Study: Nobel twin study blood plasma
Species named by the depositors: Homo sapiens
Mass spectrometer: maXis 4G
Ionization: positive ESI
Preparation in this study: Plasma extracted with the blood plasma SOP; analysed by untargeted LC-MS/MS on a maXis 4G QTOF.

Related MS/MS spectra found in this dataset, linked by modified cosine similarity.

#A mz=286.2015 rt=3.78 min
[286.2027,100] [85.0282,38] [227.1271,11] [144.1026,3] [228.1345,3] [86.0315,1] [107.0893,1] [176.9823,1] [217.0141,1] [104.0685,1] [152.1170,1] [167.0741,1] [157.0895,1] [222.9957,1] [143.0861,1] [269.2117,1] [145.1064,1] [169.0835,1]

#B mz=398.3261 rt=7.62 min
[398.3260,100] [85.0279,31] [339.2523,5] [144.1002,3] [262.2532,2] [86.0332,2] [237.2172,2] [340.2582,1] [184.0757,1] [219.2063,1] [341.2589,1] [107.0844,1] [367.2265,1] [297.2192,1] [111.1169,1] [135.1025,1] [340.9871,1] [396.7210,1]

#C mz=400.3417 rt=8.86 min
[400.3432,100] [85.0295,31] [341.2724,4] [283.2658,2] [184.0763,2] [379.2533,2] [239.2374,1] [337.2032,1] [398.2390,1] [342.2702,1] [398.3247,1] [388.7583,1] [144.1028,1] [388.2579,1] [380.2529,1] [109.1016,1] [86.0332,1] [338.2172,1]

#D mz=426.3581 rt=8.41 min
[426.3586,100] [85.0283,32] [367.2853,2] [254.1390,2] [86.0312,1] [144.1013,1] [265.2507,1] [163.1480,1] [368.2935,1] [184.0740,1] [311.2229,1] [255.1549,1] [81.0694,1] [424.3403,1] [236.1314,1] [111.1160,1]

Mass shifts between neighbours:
D = C +C2H2 (26.0164)
D = B +C2H4 (28.0320)
D = A +C10H20 (140.1566)

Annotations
D: C25H47NO4, seen as [M+H]+: CAR 18:1.
C: [M+H]+ of CAR 16:0, C23H45NO4 (rule-based lipid annotation).
B: [M+H]+ of CAR 16:1, C23H43NO4 (rule-based lipid annotation).
A: [M+H]+ of CAR 8:1, C15H27NO4 (rule-based lipid annotation).
